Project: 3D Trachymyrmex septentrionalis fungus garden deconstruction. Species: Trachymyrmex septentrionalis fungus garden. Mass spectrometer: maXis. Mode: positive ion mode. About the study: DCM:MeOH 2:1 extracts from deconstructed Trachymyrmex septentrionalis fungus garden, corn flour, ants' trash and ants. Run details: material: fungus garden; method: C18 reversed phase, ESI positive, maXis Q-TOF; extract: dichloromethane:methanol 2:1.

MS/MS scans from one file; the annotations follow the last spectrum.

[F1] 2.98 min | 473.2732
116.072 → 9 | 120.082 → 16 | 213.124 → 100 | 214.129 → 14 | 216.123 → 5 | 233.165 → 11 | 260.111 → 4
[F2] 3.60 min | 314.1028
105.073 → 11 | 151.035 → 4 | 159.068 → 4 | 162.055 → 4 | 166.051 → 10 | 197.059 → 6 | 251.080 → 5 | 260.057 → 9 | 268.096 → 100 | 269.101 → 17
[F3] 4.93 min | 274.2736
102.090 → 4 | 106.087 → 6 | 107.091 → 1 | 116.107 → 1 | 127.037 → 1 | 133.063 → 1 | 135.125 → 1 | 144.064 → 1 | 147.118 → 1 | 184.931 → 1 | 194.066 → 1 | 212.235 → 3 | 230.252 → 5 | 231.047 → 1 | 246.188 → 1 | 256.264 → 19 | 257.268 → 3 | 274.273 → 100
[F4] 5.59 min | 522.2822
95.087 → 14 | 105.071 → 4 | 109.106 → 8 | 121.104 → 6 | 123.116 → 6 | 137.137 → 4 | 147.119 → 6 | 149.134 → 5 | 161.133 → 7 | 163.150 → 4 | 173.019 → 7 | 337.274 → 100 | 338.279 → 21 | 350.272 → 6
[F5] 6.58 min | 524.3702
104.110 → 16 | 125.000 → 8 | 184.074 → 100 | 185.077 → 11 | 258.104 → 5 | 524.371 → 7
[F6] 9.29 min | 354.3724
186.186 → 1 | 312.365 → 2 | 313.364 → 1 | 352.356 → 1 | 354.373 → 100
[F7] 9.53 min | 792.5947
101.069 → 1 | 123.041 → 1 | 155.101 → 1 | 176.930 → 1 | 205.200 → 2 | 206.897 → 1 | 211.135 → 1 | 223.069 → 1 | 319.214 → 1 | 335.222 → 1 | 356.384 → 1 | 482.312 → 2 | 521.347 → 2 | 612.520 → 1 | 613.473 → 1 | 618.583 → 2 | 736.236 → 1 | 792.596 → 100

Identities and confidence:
F1 (473.2732): Ion formula C25H37N4O5+; adduct and structure open. Class: Polypeptides.
Annotated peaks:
  120.082 C8H10N+
  213.124 C10H17N2O3+
  233.165 C14H21N2O+
F2 (314.1028): Likely formula C17H15NO5 ([M+H]+, ion C17H16NO5+). Class: Carboxylic acids and derivatives. Confidence 0.94.
Possible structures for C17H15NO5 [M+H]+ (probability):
  O=C(O)C(Cc1ccccc1)N1Cc2c(O)cc(O)cc2C1=O (in silico): 0.19
  other: 0.81
Annotated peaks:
  162.055 C9H8NO2+
  166.051 C8H8NO3+
  197.059 C13H9O2+
  260.057 C13H10NO5+ loss of C4H6
  268.096 C16H14NO3+ loss of CH2O2
F3 (274.2736): Likely formula C16H35NO2 ([M+H]+, ion C16H36NO2+). Confidence 0.91.
Possible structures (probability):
  Palmitic acid, CCCCCCCCCCCCCCCC(=O)O as [M+NH4]+: 0.10
  Lauryldiethanolamine, CCCCCCCCCCCCN(CCO)CCO as [M+H]+: 0.10
  Methyl pentadecanoate, CCCCCCCCCCCCCCC(=O)OC as [M+NH4]+: 0.04
  other: 0.76
Annotated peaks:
  106.087 C4H12NO2+
  116.107 C6H14NO+
  256.264 C16H34NO+ loss of H2O
  274.273 C16H36NO2+ (precursor)
F4 (522.2822): Ion formula C24H45NO9P+; adduct and structure open. Class: Glycerophospholipids.
Annotated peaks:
  105.071 C8H9+
  149.134 C11H17+
  161.133 C12H17+
  337.274 C21H37O3+
  350.272 C21H36NO3+
F5 (524.3702): Ion formula C26H55NO7P+; adduct and structure open. Class: Glycerophospholipids.
Annotated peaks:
  125.000 C2H6O4P+
  184.074 C5H15NO4P+
  524.371 C26H55NO7P+ (precursor)
F6 (354.3724): Likely formula C23H47NO ([M+H]+, ion C23H48NO+). Confidence 0.90.
Possible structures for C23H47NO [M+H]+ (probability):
  CCCCCCCCCCCCCCCCCCCCCNC(C)=O (in silico): 0.05
  N-icosyl-N-methylacetamide, CCCCCCCCCCCCCCCCCCCCN(C)C(C)=O: 0.05
  N-dodecylundecanamide, CCCCCCCCCCCCNC(=O)CCCCCCCCCC: 0.04
  other: 0.86
Annotated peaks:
  186.186 C11H24NO+
  312.365 C21H46N+ loss of C2H2O
  354.373 C23H48NO+ (precursor)
F7 (792.5947): [M+Na]+ of HexCer 38:2;O3, C44H83NO9. Another ion of the same compound would help confirm this. Confidence 0.93.
Annotated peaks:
  123.041 C5H8NaO2+
  211.135 C12H19O3+
  319.214 C16H31O6+
  521.347 C28H50NaO7+
  613.473 C35H65O8+
  792.596 C44H83NNaO9+ (precursor)
